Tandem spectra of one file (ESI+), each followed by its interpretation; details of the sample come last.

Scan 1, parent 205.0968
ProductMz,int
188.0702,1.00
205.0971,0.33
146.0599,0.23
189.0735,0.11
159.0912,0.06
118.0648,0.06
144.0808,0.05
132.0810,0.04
C11H12N2O2, seen as [M+H]+. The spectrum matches Tryptophan, c1ccc2c(CC(N)C(=O)O)c[nH]c2c1 (MSI level 2). Could also be O=C(O)CNCc1c[nH]c2ccccc12. Compound class: Organoheterocyclic compounds / Indoles and derivatives. RT = 1.8 min.
Peak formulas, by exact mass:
205.0971 C11H13N2O2+ precursor
188.0702 C11H10NO2+
159.0912 C10H11N2+
146.0599 C9H8NO+
144.0808 C10H10N+
132.0810 C9H10N+
118.0648 C8H8N+

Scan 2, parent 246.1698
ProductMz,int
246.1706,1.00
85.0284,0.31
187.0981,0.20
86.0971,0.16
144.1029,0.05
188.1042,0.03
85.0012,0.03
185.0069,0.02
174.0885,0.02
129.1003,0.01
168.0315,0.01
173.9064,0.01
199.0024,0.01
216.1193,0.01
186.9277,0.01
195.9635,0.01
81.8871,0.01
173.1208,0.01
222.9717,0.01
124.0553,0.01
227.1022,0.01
Composition C12H24NO4+; not identified further. Confidence 0.99. RT = 2.0 min.
Peak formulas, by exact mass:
246.1706 C12H24NO4+ precursor
86.0971 C5H12N+
85.0284 C4H5O2+

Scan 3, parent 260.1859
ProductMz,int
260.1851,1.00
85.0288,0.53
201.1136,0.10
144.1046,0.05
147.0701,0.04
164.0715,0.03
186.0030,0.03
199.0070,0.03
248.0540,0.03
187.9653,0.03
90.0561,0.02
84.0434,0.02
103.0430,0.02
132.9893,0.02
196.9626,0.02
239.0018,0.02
Composition C13H26NO4+; not identified further. Class: Fatty Acyls. Confidence 0.97. RT = 2.2 min.
Peak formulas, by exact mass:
260.1851 C13H26NO4+ precursor
85.0288 C4H5O2+
84.0434 C4H6NO+

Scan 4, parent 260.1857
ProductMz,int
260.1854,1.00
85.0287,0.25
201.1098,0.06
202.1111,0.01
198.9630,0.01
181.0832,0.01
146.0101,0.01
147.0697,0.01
Composition C13H26NO4+; not identified further. Class: Fatty Acyls. Confidence 1.00. RT = 2.2 min.
Peak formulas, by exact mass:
260.1854 C13H26NO4+ precursor
85.0287 C4H5O2+

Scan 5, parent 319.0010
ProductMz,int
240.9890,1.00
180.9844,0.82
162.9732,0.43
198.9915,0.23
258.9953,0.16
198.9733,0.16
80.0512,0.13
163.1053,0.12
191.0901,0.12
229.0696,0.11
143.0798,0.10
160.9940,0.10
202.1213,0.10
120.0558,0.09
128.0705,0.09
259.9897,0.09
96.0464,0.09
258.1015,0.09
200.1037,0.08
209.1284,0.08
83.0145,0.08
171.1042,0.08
No annotation. RT = 2.3 min

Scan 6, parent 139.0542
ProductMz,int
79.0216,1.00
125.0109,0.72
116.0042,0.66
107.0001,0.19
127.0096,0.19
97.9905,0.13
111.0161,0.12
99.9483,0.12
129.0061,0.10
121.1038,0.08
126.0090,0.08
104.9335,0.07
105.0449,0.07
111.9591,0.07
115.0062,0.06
No confident match or formula. RT = 2.4 min

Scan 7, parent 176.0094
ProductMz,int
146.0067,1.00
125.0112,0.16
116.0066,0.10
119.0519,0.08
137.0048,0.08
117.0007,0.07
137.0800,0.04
Unknown. RT = 2.6 min

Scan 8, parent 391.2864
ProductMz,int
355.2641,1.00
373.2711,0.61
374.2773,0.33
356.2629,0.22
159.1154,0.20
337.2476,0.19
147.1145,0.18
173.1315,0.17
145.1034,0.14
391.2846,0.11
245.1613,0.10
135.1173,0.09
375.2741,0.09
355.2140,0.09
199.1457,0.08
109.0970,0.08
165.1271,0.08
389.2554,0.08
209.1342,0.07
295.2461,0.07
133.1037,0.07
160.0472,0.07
Composition C24H39O4+; not identified further. Class: Steroids and steroid derivatives. Confidence 0.96. RT = 2.8 min.
Peak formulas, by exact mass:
391.2846 C24H39O4+ precursor
373.2711 C24H37O3+
355.2641 C24H35O2+
173.1315 C13H17+
165.1271 C11H17O+
159.1154 C12H15+
135.1173 C10H15+

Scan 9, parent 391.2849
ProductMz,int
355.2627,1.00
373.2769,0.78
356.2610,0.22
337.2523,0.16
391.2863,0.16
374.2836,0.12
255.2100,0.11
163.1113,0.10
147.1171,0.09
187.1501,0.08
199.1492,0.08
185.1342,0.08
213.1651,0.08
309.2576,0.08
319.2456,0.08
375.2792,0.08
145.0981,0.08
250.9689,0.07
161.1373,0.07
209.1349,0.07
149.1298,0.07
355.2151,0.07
Composition C24H39O4+; not identified further. Class: Steroids and steroid derivatives. Confidence 1.00. RT = 2.9 min.
Peak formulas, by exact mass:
391.2863 C24H39O4+ precursor
355.2627 C24H35O2+
337.2523 C24H33O+
309.2576 C23H33+
255.2100 C19H27+
199.1492 C15H19+
163.1113 C11H15O+
147.1171 C11H15+
Chance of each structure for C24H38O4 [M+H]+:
3a,7k-chenodeoxy-cholic-acid, CC(CCC(=O)O)C1CCC2C3C(=O)CC4CC(O)CCC4(C)C3CCC12C, p=0.07
3beta-Hydroxy-11-oxo-5beta-cholan-24-oic Acid, CC(CCC(=O)O)C1CCC2C3CCC4CC(O)CCC4(C)C3C(=O)CC12C, p=0.04
something else, p=0.89

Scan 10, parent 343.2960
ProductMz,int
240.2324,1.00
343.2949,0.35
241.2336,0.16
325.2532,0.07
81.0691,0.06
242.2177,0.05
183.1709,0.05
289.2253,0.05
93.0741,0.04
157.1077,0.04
Composition C19H39N2O3+; not identified further. Class: Carboxylic acids and derivatives. Confidence 1.00. RT = 3.1 min.
Peak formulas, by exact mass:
343.2949 C19H39N2O3+ precursor
240.2324 C15H30NO+
81.0691 C6H9+

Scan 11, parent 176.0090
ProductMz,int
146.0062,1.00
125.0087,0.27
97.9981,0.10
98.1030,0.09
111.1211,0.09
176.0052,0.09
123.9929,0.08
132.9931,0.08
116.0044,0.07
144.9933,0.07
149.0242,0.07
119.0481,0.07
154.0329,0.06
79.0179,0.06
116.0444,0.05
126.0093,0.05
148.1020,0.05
Unassigned. RT = 3.2 min

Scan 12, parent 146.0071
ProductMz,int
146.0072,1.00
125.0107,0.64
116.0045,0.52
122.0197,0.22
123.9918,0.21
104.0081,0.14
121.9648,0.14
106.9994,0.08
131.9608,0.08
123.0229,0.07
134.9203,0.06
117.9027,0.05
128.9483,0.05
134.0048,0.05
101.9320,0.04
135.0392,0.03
No confident match or formula. RT = 3.5 min

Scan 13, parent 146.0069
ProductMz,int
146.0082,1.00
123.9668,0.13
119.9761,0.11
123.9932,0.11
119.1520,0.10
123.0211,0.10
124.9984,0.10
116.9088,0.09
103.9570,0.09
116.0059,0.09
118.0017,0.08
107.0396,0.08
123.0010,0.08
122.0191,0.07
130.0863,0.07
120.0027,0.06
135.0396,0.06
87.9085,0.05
Not annotated. RT = 3.5 min

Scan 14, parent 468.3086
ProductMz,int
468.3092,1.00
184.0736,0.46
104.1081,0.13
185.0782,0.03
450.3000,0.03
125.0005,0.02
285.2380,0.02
LPC 14:0, C22H46NO7P, [M+H]+; lysophosphatidylcholine by its class-specific fragments. The spectrum gives chain length, not branching or attachment site. RT = 3.7 min.
Peak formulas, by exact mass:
468.3092 C22H47NO7P+ precursor
450.3000 C22H45NO6P+
184.0736 C5H15NO4P+
125.0005 C2H6O4P+

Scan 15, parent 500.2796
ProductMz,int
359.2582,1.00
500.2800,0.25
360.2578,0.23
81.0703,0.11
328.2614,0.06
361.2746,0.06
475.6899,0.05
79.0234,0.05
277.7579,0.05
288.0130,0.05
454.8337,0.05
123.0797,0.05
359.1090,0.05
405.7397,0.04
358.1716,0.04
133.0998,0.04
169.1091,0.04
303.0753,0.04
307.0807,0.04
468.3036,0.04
Level 3: LPE 20:5 | C25H42NO7P | [M+H]+. RT = 3.7 min.
Peak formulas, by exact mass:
500.2800 C25H43NO7P+ precursor
361.2746 C23H37O3+
359.2582 C23H35O3+
328.2614 C22H34NO+
133.0998 C10H13+
123.0797 C8H11O+
81.0703 C6H9+

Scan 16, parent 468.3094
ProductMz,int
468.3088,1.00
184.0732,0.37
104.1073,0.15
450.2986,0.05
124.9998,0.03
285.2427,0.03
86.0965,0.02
lysophosphatidylcholine; LPC 14:0; C22H46NO7P; [M+H]+. RT = 3.7 min.
Peak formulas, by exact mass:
468.3088 C22H47NO7P+ precursor
450.2986 C22H45NO6P+
285.2427 C17H33O3+
184.0732 C5H15NO4P+
124.9998 C2H6O4P+
104.1073 C5H14NO+
86.0965 C5H12N+

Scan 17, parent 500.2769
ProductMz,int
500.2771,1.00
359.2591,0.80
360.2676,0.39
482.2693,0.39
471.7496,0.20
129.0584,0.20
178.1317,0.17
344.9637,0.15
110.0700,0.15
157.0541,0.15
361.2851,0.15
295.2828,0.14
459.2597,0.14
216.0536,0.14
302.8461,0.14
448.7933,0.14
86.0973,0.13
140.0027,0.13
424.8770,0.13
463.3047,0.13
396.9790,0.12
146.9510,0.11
Level 3: LPE 20:5 | C25H42NO7P | [M+H]+. Double-bond position and branching are not determined. RT = 3.8 min.
Peak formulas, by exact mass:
500.2771 C25H43NO7P+ precursor
360.2676 C19H39NO3P+
359.2591 C23H35O3+
216.0536 C9H13O4P+•

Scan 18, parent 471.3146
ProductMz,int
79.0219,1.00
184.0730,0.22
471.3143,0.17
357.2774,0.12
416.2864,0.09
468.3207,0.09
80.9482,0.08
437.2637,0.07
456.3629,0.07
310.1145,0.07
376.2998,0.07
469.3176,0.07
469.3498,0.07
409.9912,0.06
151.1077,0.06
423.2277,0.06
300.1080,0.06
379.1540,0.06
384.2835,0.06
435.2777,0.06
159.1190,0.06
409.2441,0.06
Not annotated. RT = 3.8 min

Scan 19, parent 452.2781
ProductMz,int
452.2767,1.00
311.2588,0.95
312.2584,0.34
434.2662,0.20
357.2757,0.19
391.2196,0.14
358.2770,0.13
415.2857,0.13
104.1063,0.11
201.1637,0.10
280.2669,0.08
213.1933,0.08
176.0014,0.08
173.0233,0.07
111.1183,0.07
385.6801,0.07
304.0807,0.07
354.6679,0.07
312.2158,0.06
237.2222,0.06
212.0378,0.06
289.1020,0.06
LPE 16:1, C21H42NO7P, [M+H]+; lysophosphatidylethanolamine by its class-specific fragments. The chain is known only by its carbons and double bonds. RT = 3.8 min.
Peak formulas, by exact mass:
452.2767 C21H43NO7P+ precursor
434.2662 C21H41NO6P+
312.2158 C17H30NO4+
311.2588 C19H35O3+
237.2222 C16H29O+
201.1637 C15H21+

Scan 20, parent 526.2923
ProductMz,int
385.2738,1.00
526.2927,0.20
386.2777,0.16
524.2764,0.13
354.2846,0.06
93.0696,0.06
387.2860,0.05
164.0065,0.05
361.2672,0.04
lysophosphatidylethanolamine; LPE 22:6; C27H44NO7P; [M+H]+. RT = 4.0 min.
Peak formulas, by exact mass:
526.2927 C27H45NO7P+ precursor
387.2860 C25H39O3+
385.2738 C25H37O3+
93.0696 C7H9+

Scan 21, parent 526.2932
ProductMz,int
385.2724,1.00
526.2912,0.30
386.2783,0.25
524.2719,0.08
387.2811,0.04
LPE 22:6, C27H44NO7P, [M+H]+; lysophosphatidylethanolamine by its class-specific fragments. Double-bond position and branching are not determined. RT = 4.0 min.
Peak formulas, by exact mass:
526.2912 C27H45NO7P+ precursor
385.2724 C25H37O3+

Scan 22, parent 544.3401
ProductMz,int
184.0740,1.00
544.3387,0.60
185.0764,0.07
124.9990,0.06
Lipid: LPC 20:4 (C28H50NO7P, [M+H]+). RT = 4.1 min.
Peak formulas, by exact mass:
544.3387 C28H51NO7P+ precursor
124.9990 C2H6O4P+

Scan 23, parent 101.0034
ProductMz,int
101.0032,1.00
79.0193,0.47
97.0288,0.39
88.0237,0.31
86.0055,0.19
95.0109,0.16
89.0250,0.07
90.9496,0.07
Unknown. RT = 4.1 min

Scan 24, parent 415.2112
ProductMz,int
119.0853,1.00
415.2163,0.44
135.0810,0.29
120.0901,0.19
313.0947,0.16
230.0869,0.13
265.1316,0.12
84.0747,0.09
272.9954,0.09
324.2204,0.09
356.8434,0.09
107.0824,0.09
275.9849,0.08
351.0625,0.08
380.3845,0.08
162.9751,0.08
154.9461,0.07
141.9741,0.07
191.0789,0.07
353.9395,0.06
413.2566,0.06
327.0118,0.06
Composition C24H31O6+; not identified further. Confidence 0.90. RT = 4.1 min.
Peak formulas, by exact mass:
135.0810 C9H11O+
119.0853 C9H11+

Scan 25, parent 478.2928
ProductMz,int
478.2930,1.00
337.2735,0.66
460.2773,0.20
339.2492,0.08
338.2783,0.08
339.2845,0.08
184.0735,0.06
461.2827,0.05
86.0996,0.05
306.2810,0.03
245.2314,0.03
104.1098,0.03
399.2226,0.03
Composition C23H45NO7P+; not identified further. Class: Glycerophospholipids. Confidence 0.99. RT = 4.1 min.
Peak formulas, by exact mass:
478.2930 C23H45NO7P+ precursor
337.2735 C21H37O3+
184.0735 C5H15NO4P+

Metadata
Organism or sample type: Mus musculus
MS platform: maXis
Project: CalTech murine model autism study
Repository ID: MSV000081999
